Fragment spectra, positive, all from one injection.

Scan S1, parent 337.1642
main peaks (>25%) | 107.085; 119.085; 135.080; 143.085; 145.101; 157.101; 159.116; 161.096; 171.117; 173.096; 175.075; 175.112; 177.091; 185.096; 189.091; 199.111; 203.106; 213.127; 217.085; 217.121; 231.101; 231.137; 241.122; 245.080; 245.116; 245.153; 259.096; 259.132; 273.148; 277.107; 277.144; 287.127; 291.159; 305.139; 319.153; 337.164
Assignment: C18H25O6+; most likely C18H24O6 as [M+H]+. No structure assigned. RT = 7.8 min.
Annotated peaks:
  107.085 = C8H11+
  119.085 = C9H11+
  135.080 = C9H11O+
  143.085 = C11H11+
  145.101 = C11H13+
  157.101 = C12H13+
  159.116 = C12H15+
  161.096 = C11H13O+
  171.117 = C13H15+
  173.096 = C12H13O+
  175.075 = C11H11O2+
  175.112 = C12H15O+
  177.091 = C11H13O2+
  185.096 = C13H13O+
  189.091 = C12H13O2+
  199.111 = C14H15O+
  203.106 = C13H15O2+
  213.127 = C15H17O+
  217.085 = C13H13O3+
  217.121 = C14H17O2+
  231.101 = C14H15O3+
  231.137 = C15H19O2+
  241.122 = C16H17O2+ (C2H8O4 lost)
  245.116 = C15H17O3+ (C3H8O3 lost)
  245.153 = C16H21O2+ (C2H4O4 lost)
  259.096 = C15H15O4+ (C3H10O2 lost)
  259.132 = C16H19O3+ (C2H6O3 lost)
  273.148 = C17H21O3+ (CH2O2 + H2O lost)
  277.107 = C15H17O5+ (C3H8O lost)
  287.127 = C17H19O4+ (CH6O2 lost)
  291.159 = C17H23O4+ (CH2O2 lost)
  319.153 = C18H23O5+ (H2O lost)
  337.164 = precursor

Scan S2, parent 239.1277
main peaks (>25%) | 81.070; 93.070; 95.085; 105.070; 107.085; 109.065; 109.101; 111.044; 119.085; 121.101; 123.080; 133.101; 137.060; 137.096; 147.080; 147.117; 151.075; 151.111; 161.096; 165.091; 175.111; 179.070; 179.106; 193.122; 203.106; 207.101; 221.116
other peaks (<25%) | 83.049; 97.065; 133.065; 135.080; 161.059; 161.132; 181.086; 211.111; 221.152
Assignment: Not annotated. RT = 7.9 min

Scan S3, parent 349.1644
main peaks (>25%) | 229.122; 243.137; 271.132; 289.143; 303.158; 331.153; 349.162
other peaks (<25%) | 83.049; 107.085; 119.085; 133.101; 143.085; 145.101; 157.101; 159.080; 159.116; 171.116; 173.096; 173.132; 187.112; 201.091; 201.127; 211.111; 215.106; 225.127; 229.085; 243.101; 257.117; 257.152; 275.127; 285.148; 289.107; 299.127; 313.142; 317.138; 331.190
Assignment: Composition C19H25O6+; not identified further. RT = 7.8 min.
Annotated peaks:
  83.049 = C5H7O+
  107.085 = C8H11+
  119.085 = C9H11+
  133.101 = C10H13+
  143.085 = C11H11+
  145.101 = C11H13+
  157.101 = C12H13+
  159.080 = C11H11O+
  159.116 = C12H15+
  171.116 = C13H15+
  173.096 = C12H13O+
  173.132 = C13H17+
  187.112 = C13H15O+
  201.091 = C13H13O2+
  201.127 = C14H17O+
  211.111 = C15H15O+
  215.106 = C14H15O2+
  225.127 = C16H17O+
  229.085 = C14H13O3+
  229.122 = C15H17O2+
  243.101 = C15H15O3+
  243.137 = C16H19O2+
  257.117 = C16H17O3+ (C3H8O3 lost)
  257.152 = C17H21O2+ (C2H4O4 lost)
  271.132 = C17H19O3+ (C2H6O3 lost)
  275.127 = C16H19O4+ (C3H6O2 lost)
  285.148 = C18H21O3+ (CH2O2 + H2O lost)
  289.107 = C16H17O5+ (C3H8O lost)
  289.143 = C17H21O4+ (C2H4O2 lost)
  299.127 = C18H19O4+ (CH6O2 lost)
  303.158 = C18H23O4+ (CH2O2 lost)
  313.142 = C19H21O4+ (2 H2O lost)
  317.138 = C18H21O5+ (CH4O lost)
  331.153 = C19H23O5+ (H2O lost)
  349.162 = precursor

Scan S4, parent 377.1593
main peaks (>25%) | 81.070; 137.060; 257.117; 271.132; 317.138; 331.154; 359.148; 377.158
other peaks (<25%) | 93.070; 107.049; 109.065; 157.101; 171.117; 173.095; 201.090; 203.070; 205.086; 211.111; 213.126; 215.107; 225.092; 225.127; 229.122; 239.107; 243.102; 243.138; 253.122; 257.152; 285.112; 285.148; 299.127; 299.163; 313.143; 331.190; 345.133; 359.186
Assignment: Composition C20H25O7+; not identified further. RT = 7.9 min.
Annotated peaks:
  81.070 = C6H9+
  93.070 = C7H9+
  107.049 = C7H7O+
  109.065 = C7H9O+
  137.060 = C8H9O2+
  157.101 = C12H13+
  171.117 = C13H15+
  173.095 = C12H13O+
  201.090 = C13H13O2+
  203.070 = C12H11O3+
  205.086 = C12H13O3+
  211.111 = C15H15O+
  213.126 = C15H17O+
  215.107 = C14H15O2+
  225.127 = C16H17O+
  229.122 = C15H17O2+
  239.107 = C16H15O2+
  243.102 = C15H15O3+
  243.138 = C16H19O2+
  253.122 = C17H17O2+
  257.117 = C16H17O3+
  257.152 = C17H21O2+
  271.132 = C17H19O3+
  285.112 = C17H17O4+ (C3H8O3 lost)
  285.148 = C18H21O3+ (C2H4O4 lost)
  299.127 = C18H19O4+ (C2H6O3 lost)
  299.163 = C19H23O3+ (CH2O4 lost)
  313.143 = C19H21O4+ (CH2O2 + H2O lost)
  317.138 = C18H21O5+ (C2H4O2 lost)
  331.154 = C19H23O5+ (CH2O2 lost)
  345.133 = C19H21O6+ (CH4O lost)
  359.148 = C20H23O6+ (H2O lost)
  377.158 = precursor

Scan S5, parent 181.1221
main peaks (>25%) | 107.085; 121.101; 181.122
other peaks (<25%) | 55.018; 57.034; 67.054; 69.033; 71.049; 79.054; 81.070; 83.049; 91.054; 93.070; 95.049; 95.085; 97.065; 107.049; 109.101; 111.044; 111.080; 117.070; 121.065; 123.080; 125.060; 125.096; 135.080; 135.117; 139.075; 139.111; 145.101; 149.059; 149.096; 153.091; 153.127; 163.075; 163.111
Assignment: Composition C11H17O2+; not identified further. RT = 7.8 min.
Annotated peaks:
  55.018 = C3H3O+
  57.034 = C3H5O+
  67.054 = C5H7+
  69.033 = C4H5O+
  71.049 = C4H7O+
  79.054 = C6H7+
  81.070 = C6H9+
  83.049 = C5H7O+ (C6H10O lost)
  91.054 = C7H7+ (C4H10O2 lost)
  93.070 = C7H9+ (C4H8O2 lost)
  95.049 = C6H7O+ (C5H10O lost)
  95.085 = C7H11+ (C4H6O2 lost)
  97.065 = C6H9O+ (C5H8O lost)
  107.049 = C7H7O+ (C4H10O lost)
  107.085 = C8H11+ (C3H6O2 lost)
  109.101 = C8H13+ (C3H4O2 lost)
  111.044 = C6H7O2+ (C5H10 lost)
  111.080 = C7H11O+ (C4H6O lost)
  117.070 = C9H9+ (C2H8O2 lost)
  121.065 = C8H9O+ (C3H8O lost)
  121.101 = C9H13+ (C2H4O2 lost)
  123.080 = C8H11O+ (C3H6O lost)
  125.060 = C7H9O2+ (C4H8 lost)
  125.096 = C8H13O+ (C3H4O lost)
  135.080 = C9H11O+ (C2H6O lost)
  135.117 = C10H15+ (CH2O2 lost)
  139.075 = C8H11O2+ (C3H6 lost)
  139.111 = C9H15O+ (C2H2O lost)
  145.101 = C11H13+ (2 H2O lost)
  149.096 = C10H13O+ (CH4O lost)
  153.091 = C9H13O2+ (C2H4 lost)
  153.127 = C10H17O+ (CO lost)
  163.111 = C11H15O+ (H2O lost)
  181.122 = precursor

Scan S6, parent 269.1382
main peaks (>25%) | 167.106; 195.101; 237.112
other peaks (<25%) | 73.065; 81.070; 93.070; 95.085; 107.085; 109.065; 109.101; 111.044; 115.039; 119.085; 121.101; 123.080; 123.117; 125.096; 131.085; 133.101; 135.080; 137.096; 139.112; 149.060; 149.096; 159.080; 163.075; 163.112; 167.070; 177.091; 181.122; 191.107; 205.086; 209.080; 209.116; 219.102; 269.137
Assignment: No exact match. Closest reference: Methyl jasmonate, CCC=CCC1C(=O)CCC1CC(=O)OC ([M+H]+ 225.1485), shifted by +43.9898 (+CO2). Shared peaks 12, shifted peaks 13. Formula C14H20O5, [M+H]+. The scaffold is a hypothesis. RT = 7.9 min.
Annotated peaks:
  81.070 = C6H9+
  93.070 = C7H9+
  95.085 = C7H11+
  107.085 = C8H11+
  109.065 = C7H9O+
  109.101 = C8H13+
  111.044 = C6H7O2+
  119.085 = C9H11+
  121.101 = C9H13+
  123.080 = C8H11O+
  123.117 = C9H15+
  131.085 = C10H11+
  133.101 = C10H13+
  149.060 = C9H9O2+
  149.096 = C10H13O+
  163.075 = C10H11O2+
  167.070 = C9H11O3+
  167.106 = C10H15O2+
  177.091 = C11H13O2+ (C3H8O3 lost)
  191.107 = C12H15O2+ (C2H6O3 lost)
  195.101 = C11H15O3+ (C3H6O2 lost)
  209.080 = C11H13O4+ (C3H8O lost)
  209.116 = C12H17O3+ (C2H4O2 lost)
  219.102 = C13H15O3+ (CH6O2 lost)
  237.112 = C13H17O4+ (CH4O lost)
  269.137 = precursor

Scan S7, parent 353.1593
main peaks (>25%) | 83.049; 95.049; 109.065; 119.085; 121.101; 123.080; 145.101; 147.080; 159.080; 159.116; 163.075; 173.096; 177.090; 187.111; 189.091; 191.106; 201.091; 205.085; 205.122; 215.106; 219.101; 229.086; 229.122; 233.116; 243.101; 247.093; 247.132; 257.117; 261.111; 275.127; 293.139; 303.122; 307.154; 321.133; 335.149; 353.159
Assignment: C18H25O7+; most likely C18H24O7 as [M+H]+. No structure assigned. RT = 7.8 min.
Annotated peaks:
  83.049 = C5H7O+
  95.049 = C6H7O+
  109.065 = C7H9O+
  119.085 = C9H11+
  121.101 = C9H13+
  123.080 = C8H11O+
  145.101 = C11H13+
  147.080 = C10H11O+
  159.080 = C11H11O+
  159.116 = C12H15+
  163.075 = C10H11O2+
  173.096 = C12H13O+
  177.090 = C11H13O2+
  187.111 = C13H15O+
  189.091 = C12H13O2+
  191.106 = C12H15O2+
  201.091 = C13H13O2+
  205.085 = C12H13O3+
  205.122 = C13H17O2+
  215.106 = C14H15O2+
  219.101 = C13H15O3+
  229.122 = C15H17O2+
  233.116 = C14H17O3+
  243.101 = C15H15O3+
  247.132 = C15H19O3+
  257.117 = C16H17O3+ (C2H8O4 lost)
  261.111 = C15H17O4+ (C3H8O3 lost)
  275.127 = C16H19O4+ (C2H6O3 lost)
  303.122 = C17H19O5+ (CH6O2 lost)
  307.154 = C17H23O5+ (CH2O2 lost)
  321.133 = C17H21O6+ (CH4O lost)
  335.149 = C18H23O6+ (H2O lost)
  353.159 = precursor

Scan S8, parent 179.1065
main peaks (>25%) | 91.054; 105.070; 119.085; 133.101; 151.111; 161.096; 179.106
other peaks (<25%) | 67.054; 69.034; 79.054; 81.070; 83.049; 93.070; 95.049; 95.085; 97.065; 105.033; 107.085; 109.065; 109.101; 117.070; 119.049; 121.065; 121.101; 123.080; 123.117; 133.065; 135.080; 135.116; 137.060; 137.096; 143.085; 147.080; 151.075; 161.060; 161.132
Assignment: Composition C11H15O2+; not identified further. Co-elutes with S2, which gives this ion as a fragment: possibly formed in the source. RT = 7.8 min.
Annotated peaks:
  67.054 = C5H7+
  69.034 = C4H5O+
  79.054 = C6H7+
  81.070 = C6H9+ (C5H6O2 lost)
  83.049 = C5H7O+ (C6H8O lost)
  91.054 = C7H7+ (C4H8O2 lost)
  93.070 = C7H9+ (C4H6O2 lost)
  95.049 = C6H7O+ (C5H8O lost)
  95.085 = C7H11+ (C4H4O2 lost)
  97.065 = C6H9O+ (C5H6O lost)
  105.033 = C7H5O+ (C4H10O lost)
  105.070 = C8H9+ (C3H6O2 lost)
  107.085 = C8H11+ (C3H4O2 lost)
  109.065 = C7H9O+ (C4H6O lost)
  109.101 = C8H13+ (C3H2O2 lost)
  117.070 = C9H9+ (C2H6O2 lost)
  119.049 = C8H7O+ (C3H8O lost)
  119.085 = C9H11+ (C2H4O2 lost)
  121.065 = C8H9O+ (C3H6O lost)
  121.101 = C9H13+ (C2H2O2 lost)
  123.080 = C8H11O+ (C3H4O lost)
  123.117 = C9H15+ (C2O2 lost)
  133.065 = C9H9O+ (C2H6O lost)
  133.101 = C10H13+ (CH2O2 lost)
  135.080 = C9H11O+ (C2H4O lost)
  135.116 = C10H15+ (CO2 lost)
  137.060 = C8H9O2+ (C3H6 lost)
  137.096 = C9H13O+ (C2H2O lost)
  143.085 = C11H11+ (2 H2O lost)
  147.080 = C10H11O+ (CH4O lost)
  151.075 = C9H11O2+ (C2H4 lost)
  151.111 = C10H15O+ (CO lost)
  161.096 = C11H13O+ (H2O lost)
  179.106 = precursor

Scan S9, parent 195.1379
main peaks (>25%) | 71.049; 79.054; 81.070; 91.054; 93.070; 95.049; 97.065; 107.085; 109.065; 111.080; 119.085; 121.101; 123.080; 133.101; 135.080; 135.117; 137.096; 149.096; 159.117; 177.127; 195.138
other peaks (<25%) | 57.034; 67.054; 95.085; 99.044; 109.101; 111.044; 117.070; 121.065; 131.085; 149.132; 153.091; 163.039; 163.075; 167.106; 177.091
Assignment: Composition C12H19O2+; not identified further. RT = 7.9 min.
Annotated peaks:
  57.034 = C3H5O+
  67.054 = C5H7+
  71.049 = C4H7O+
  79.054 = C6H7+
  81.070 = C6H9+
  91.054 = C7H7+
  93.070 = C7H9+
  95.049 = C6H7O+
  95.085 = C7H11+
  97.065 = C6H9O+ (C6H10O lost)
  99.044 = C5H7O2+ (C7H12 lost)
  107.085 = C8H11+ (C4H8O2 lost)
  109.065 = C7H9O+ (C5H10O lost)
  109.101 = C8H13+ (C4H6O2 lost)
  111.044 = C6H7O2+ (C6H12 lost)
  111.080 = C7H11O+ (C5H8O lost)
  117.070 = C9H9+ (C3H10O2 lost)
  119.085 = C9H11+ (C3H8O2 lost)
  121.065 = C8H9O+ (C4H10O lost)
  121.101 = C9H13+ (C3H6O2 lost)
  123.080 = C8H11O+ (C4H8O lost)
  131.085 = C10H11+ (C2H8O2 lost)
  133.101 = C10H13+ (C2H6O2 lost)
  135.080 = C9H11O+ (C3H8O lost)
  135.117 = C10H15+ (C2H4O2 lost)
  137.096 = C9H13O+ (C3H6O lost)
  149.096 = C10H13O+ (C2H6O lost)
  149.132 = C11H17+ (CH2O2 lost)
  153.091 = C9H13O2+ (C3H6 lost)
  159.117 = C12H15+ (2 H2O lost)
  167.106 = C10H15O2+ (C2H4 lost)
  177.127 = C12H17O+ (H2O lost)
  195.138 = precursor

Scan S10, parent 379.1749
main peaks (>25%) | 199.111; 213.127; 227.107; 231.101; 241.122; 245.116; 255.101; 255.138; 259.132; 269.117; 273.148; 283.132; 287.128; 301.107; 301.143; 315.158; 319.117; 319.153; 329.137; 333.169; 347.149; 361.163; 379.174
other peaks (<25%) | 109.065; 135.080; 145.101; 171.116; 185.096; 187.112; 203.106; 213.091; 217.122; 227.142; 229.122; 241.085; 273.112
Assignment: C20H27O7+; most likely C20H26O7 as [M+H]+. No structure assigned. RT = 7.8 min.
Annotated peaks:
  109.065 = C7H9O+
  135.080 = C9H11O+
  145.101 = C11H13+
  171.116 = C13H15+
  185.096 = C13H13O+
  187.112 = C13H15O+
  199.111 = C14H15O+
  203.106 = C13H15O2+
  213.091 = C14H13O2+
  213.127 = C15H17O+
  217.122 = C14H17O2+
  227.107 = C15H15O2+
  227.142 = C16H19O+
  229.122 = C15H17O2+
  231.101 = C14H15O3+
  241.122 = C16H17O2+
  245.116 = C15H17O3+
  255.138 = C17H19O2+
  259.132 = C16H19O3+
  269.117 = C17H17O3+
  273.112 = C16H17O4+
  273.148 = C17H21O3+
  283.132 = C18H19O3+ (C2H8O4 lost)
  287.128 = C17H19O4+ (C3H8O3 lost)
  301.107 = C17H17O5+ (C3H10O2 lost)
  301.143 = C18H21O4+ (C2H6O3 lost)
  315.158 = C19H23O4+ (CH2O2 + H2O lost)
  319.117 = C17H19O6+ (C3H8O lost)
  319.153 = C18H23O5+ (C2H4O2 lost)
  329.137 = C19H21O5+ (CH6O2 lost)
  333.169 = C19H25O5+ (CH2O2 lost)
  347.149 = C19H23O6+ (CH4O lost)
  361.163 = C20H25O6+ (H2O lost)
  379.174 = precursor

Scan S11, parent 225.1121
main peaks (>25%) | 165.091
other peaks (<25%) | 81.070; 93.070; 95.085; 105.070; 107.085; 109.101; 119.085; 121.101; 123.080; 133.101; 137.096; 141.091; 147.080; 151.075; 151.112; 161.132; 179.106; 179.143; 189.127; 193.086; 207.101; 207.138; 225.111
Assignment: C12H17O4+; most likely C12H16O4 as [M+H]+. No structure assigned. RT = 7.9 min.
Possible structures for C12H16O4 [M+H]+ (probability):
  COC(=O)C12CCC(C)(C(=O)C1=O)C2(C)C (25%)
  CC(=O)OC1CC2C(=O)C(=O)C1(C)C2(C)C (25%)
  methyl 5-methyl-2,6-dioxobicyclo[3.3.1]nonane-1-carboxylate, COC(=O)C12CCC(=O)C(C)(CCC1=O)C2 (12%)
  C=C(C)C1(C(=O)OC)CCC(=O)C(C)C1=O (9%)
  something else (29%)
Annotated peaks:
  95.085 = C7H11+
  109.101 = C8H13+
  119.085 = C9H11+
  121.101 = C9H13+
  123.080 = C8H11O+
  137.096 = C9H13O+ (C3H4O3 lost)
  147.080 = C10H11O+ (C2H6O3 lost)
  165.091 = C10H13O2+ (C2H4O2 lost)
  179.106 = C11H15O2+ (CH2O2 lost)
  193.086 = C11H13O3+ (CH4O lost)
  225.111 = precursor

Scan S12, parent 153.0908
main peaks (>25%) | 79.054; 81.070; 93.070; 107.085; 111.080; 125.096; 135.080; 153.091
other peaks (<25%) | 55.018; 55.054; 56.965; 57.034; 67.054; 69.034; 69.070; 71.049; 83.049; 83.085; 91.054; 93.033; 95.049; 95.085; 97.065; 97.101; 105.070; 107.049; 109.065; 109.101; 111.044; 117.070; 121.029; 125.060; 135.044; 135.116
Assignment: Composition C9H13O2+; not identified further. RT = 7.8 min.
Annotated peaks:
  55.018 = C3H3O+ (C6H10O lost)
  55.054 = C4H7+ (C5H6O2 lost)
  57.034 = C3H5O+ (C6H8O lost)
  67.054 = C5H7+ (C4H6O2 lost)
  69.034 = C4H5O+ (C5H8O lost)
  69.070 = C5H9+ (C4H4O2 lost)
  71.049 = C4H7O+ (C5H6O lost)
  79.054 = C6H7+ (C3H6O2 lost)
  81.070 = C6H9+ (C3H4O2 lost)
  83.049 = C5H7O+ (C4H6O lost)
  83.085 = C6H11+ (C3H2O2 lost)
  91.054 = C7H7+ (C2H6O2 lost)
  93.033 = C6H5O+ (C3H8O lost)
  93.070 = C7H9+ (C2H4O2 lost)
  95.049 = C6H7O+ (C3H6O lost)
  95.085 = C7H11+ (C2H2O2 lost)
  97.065 = C6H9O+ (C3H4O lost)
  97.101 = C7H13+ (C2O2 lost)
  105.070 = C8H9+ (CH4O2 lost)
  107.049 = C7H7O+ (C2H6O lost)
  107.085 = C8H11+ (CH2O2 lost)
  109.065 = C7H9O+ (C2H4O lost)
  109.101 = C8H13+ (CO2 lost)
  111.044 = C6H7O2+ (C3H6 lost)
  111.080 = C7H11O+ (C2H2O lost)
  117.070 = C9H9+ (2 H2O lost)
  125.060 = C7H9O2+ (C2H4 lost)
  125.096 = C8H13O+ (CO lost)
  135.080 = C9H11O+ (H2O lost)
  153.091 = precursor

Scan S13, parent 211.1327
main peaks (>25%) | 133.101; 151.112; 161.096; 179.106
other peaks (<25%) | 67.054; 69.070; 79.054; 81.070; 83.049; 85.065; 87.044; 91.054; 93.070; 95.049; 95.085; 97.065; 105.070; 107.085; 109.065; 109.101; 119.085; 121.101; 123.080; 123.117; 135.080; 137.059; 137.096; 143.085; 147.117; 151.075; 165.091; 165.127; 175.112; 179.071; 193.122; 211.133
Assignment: Composition C12H19O3+; not identified further. RT = 7.8 min.
Annotated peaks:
  67.054 = C5H7+
  69.070 = C5H9+
  79.054 = C6H7+
  81.070 = C6H9+
  83.049 = C5H7O+
  85.065 = C5H9O+
  87.044 = C4H7O2+
  91.054 = C7H7+
  93.070 = C7H9+
  95.049 = C6H7O+
  95.085 = C7H11+
  97.065 = C6H9O+
  105.070 = C8H9+
  107.085 = C8H11+
  109.065 = C7H9O+
  109.101 = C8H13+
  119.085 = C9H11+ (C3H8O3 lost)
  121.101 = C9H13+ (C3H6O3 lost)
  123.080 = C8H11O+ (C4H8O2 lost)
  123.117 = C9H15+ (C3H4O3 lost)
  133.101 = C10H13+ (C2H6O3 lost)
  135.080 = C9H11O+ (C3H8O2 lost)
  137.059 = C8H9O2+ (C4H10O lost)
  137.096 = C9H13O+ (C3H6O2 lost)
  143.085 = C11H11+ (CH8O3 lost)
  147.117 = C11H15+ (CH2O2 + H2O lost)
  151.075 = C9H11O2+ (C3H8O lost)
  151.112 = C10H15O+ (C2H4O2 lost)
  161.096 = C11H13O+ (CH6O2 lost)
  165.091 = C10H13O2+ (C2H6O lost)
  165.127 = C11H17O+ (CH2O2 lost)
  175.112 = C12H15O+ (2 H2O lost)
  179.106 = C11H15O2+ (CH4O lost)
  193.122 = C12H17O2+ (H2O lost)
  211.133 = precursor

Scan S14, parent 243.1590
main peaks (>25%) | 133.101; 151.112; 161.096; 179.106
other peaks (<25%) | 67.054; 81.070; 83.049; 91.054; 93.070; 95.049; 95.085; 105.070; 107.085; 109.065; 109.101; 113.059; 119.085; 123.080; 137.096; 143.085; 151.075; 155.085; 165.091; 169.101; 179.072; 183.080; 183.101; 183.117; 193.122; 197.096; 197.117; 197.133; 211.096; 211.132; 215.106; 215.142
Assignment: C13H23O4+; most likely C13H22O4 as [M+H]+. No structure assigned. RT = 7.8 min.
Possible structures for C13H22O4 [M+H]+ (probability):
  dimethyl undec-3-enedioate, COC(=O)CC=CCCCCCCC(=O)OC (26%)
  dimethyl 5-methylidenedecanedioate, C=C(CCCCC(=O)OC)CCCC(=O)OC (5%)
  something else (69%)
Annotated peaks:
  67.054 = C5H7+
  81.070 = C6H9+
  83.049 = C5H7O+
  91.054 = C7H7+
  93.070 = C7H9+
  95.049 = C6H7O+
  95.085 = C7H11+
  105.070 = C8H9+
  107.085 = C8H11+
  109.065 = C7H9O+
  109.101 = C8H13+
  113.059 = C6H9O2+
  119.085 = C9H11+
  123.080 = C8H11O+
  133.101 = C10H13+
  137.096 = C9H13O+
  143.085 = C11H11+
  151.112 = C10H15O+ (C3H8O3 lost)
  155.085 = C12H11+ (CH12O4 lost)
  161.096 = C11H13O+ (C2H10O3 lost)
  165.091 = C10H13O2+ (C3H10O2 lost)
  179.106 = C11H15O2+ (C2H8O2 lost)
  183.101 = C10H15O3+ (C3H8O lost)
  193.122 = C12H17O2+ (CH6O2 lost)
  197.117 = C11H17O3+ (C2H6O lost)
  211.132 = C12H19O3+ (CH4O lost)

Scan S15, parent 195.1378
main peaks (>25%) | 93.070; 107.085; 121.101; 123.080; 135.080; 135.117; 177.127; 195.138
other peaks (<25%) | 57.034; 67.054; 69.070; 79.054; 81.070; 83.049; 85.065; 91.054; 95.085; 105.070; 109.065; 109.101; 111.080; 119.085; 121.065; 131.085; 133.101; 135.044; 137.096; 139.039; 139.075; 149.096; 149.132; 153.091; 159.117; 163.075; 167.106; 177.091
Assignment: Composition C12H19O2+; not identified further. RT = 7.8 min.
Annotated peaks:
  57.034 = C3H5O+
  67.054 = C5H7+
  69.070 = C5H9+
  79.054 = C6H7+
  81.070 = C6H9+
  83.049 = C5H7O+
  85.065 = C5H9O+
  91.054 = C7H7+
  93.070 = C7H9+
  95.085 = C7H11+
  105.070 = C8H9+ (C4H10O2 lost)
  107.085 = C8H11+ (C4H8O2 lost)
  109.065 = C7H9O+ (C5H10O lost)
  109.101 = C8H13+ (C4H6O2 lost)
  111.080 = C7H11O+ (C5H8O lost)
  119.085 = C9H11+ (C3H8O2 lost)
  121.065 = C8H9O+ (C4H10O lost)
  121.101 = C9H13+ (C3H6O2 lost)
  123.080 = C8H11O+ (C4H8O lost)
  131.085 = C10H11+ (C2H8O2 lost)
  133.101 = C10H13+ (C2H6O2 lost)
  135.080 = C9H11O+ (C3H8O lost)
  135.117 = C10H15+ (C2H4O2 lost)
  137.096 = C9H13O+ (C3H6O lost)
  139.075 = C8H11O2+ (C4H8 lost)
  149.096 = C10H13O+ (C2H6O lost)
  149.132 = C11H17+ (CH2O2 lost)
  153.091 = C9H13O2+ (C3H6 lost)
  159.117 = C12H15+ (2 H2O lost)
  167.106 = C10H15O2+ (C2H4 lost)
  177.127 = C12H17O+ (H2O lost)
  195.138 = precursor

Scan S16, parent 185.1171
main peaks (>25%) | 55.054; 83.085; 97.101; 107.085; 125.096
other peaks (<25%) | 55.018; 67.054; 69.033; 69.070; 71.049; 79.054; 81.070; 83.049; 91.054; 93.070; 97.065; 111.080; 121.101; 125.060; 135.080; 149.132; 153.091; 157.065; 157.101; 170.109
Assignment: Level 3: related to the [M+H-H2O]+ ion of Azelaic acid, O=C(O)CCCCCCCC(=O)O, with +CH2 (+14.0157 Da). 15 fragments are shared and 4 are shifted. Ion formula C10H17O3+. Most simply one more CH2 (methylated form or homolog), position undetermined. The scaffold is a hypothesis. RT = 7.8 min.
Annotated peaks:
  55.018 = C3H3O+
  55.054 = C4H7+
  67.054 = C5H7+
  69.033 = C4H5O+
  69.070 = C5H9+
  71.049 = C4H7O+
  79.054 = C6H7+
  81.070 = C6H9+
  83.049 = C5H7O+
  83.085 = C6H11+
  91.054 = C7H7+ (C3H10O3 lost)
  93.070 = C7H9+ (C3H8O3 lost)
  97.065 = C6H9O+ (C4H8O2 lost)
  97.101 = C7H13+ (C3H4O3 lost)
  107.085 = C8H11+ (C2H6O3 lost)
  111.080 = C7H11O+ (C3H6O2 lost)
  121.101 = C9H13+ (CH2O2 + H2O lost)
  125.096 = C8H13O+ (C2H4O2 lost)
  135.080 = C9H11O+ (CH6O2 lost)

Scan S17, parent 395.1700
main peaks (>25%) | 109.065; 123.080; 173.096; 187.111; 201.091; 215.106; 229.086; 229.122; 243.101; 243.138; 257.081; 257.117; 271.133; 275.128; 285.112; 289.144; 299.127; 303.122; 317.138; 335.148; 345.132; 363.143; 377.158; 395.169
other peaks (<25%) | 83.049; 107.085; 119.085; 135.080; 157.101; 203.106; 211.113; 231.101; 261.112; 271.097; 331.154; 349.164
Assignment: C20H27O8+; most likely C20H26O8 as [M+H]+. No structure assigned. RT = 7.9 min.
Annotated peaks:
  83.049 = C5H7O+
  107.085 = C8H11+
  109.065 = C7H9O+
  119.085 = C9H11+
  123.080 = C8H11O+
  135.080 = C9H11O+
  157.101 = C12H13+
  173.096 = C12H13O+
  187.111 = C13H15O+
  201.091 = C13H13O2+
  203.106 = C13H15O2+
  215.106 = C14H15O2+
  229.086 = C14H13O3+
  229.122 = C15H17O2+
  231.101 = C14H15O3+
  243.101 = C15H15O3+
  243.138 = C16H19O2+
  257.117 = C16H17O3+
  261.112 = C15H17O4+
  271.133 = C17H19O3+
  275.128 = C16H19O4+
  285.112 = C17H17O4+
  289.144 = C17H21O4+
  299.127 = C18H19O4+ (C2H8O4 lost)
  303.122 = C17H19O5+ (C3H8O3 lost)
  317.138 = C18H21O5+ (C2H6O3 lost)
  331.154 = C19H23O5+ (CH2O2 + H2O lost)
  335.148 = C18H23O6+ (C2H4O2 lost)
  345.132 = C19H21O6+ (CH6O2 lost)
  349.164 = C19H25O6+ (CH2O2 lost)
  363.143 = C19H23O7+ (CH4O lost)
  377.158 = C20H25O7+ (H2O lost)
  395.169 = precursor

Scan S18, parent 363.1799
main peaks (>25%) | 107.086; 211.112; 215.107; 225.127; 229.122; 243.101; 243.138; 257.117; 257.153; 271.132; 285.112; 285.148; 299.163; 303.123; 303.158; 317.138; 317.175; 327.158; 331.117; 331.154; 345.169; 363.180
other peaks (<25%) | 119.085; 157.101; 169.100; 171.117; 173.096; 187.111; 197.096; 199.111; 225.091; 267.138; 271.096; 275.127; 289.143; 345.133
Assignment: C20H27O6+; most likely C20H26O6 as [M+H]+. No structure assigned. RT = 7.8 min.
Annotated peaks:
  107.086 = C8H11+
  119.085 = C9H11+
  157.101 = C12H13+
  169.100 = C13H13+
  171.117 = C13H15+
  173.096 = C12H13O+
  187.111 = C13H15O+
  197.096 = C14H13O+
  199.111 = C14H15O+
  211.112 = C15H15O+
  215.107 = C14H15O2+
  225.127 = C16H17O+
  229.122 = C15H17O2+
  243.101 = C15H15O3+
  243.138 = C16H19O2+
  257.117 = C16H17O3+
  257.153 = C17H21O2+
  267.138 = C18H19O2+ (C2H8O4 lost)
  271.132 = C17H19O3+ (C3H8O3 lost)
  275.127 = C16H19O4+ (C4H8O2 lost)
  285.112 = C17H17O4+ (C3H10O2 lost)
  285.148 = C18H21O3+ (C2H6O3 lost)
  289.143 = C17H21O4+ (C3H6O2 lost)
  299.163 = C19H23O3+ (CH2O2 + H2O lost)
  303.123 = C17H19O5+ (C3H8O lost)
  303.158 = C18H23O4+ (C2H4O2 lost)
  317.138 = C18H21O5+ (C2H6O lost)
  317.175 = C19H25O4+ (CH2O2 lost)
  327.158 = C20H23O4+ (2 H2O lost)
  331.154 = C19H23O5+ (CH4O lost)
  345.169 = C20H25O5+ (H2O lost)
  363.180 = precursor

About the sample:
Source given for the study: environmental samples
Sample: method: laboratory 16; material: algae extract 5% in marine DOM; extract: PPL solid-phase extraction
Data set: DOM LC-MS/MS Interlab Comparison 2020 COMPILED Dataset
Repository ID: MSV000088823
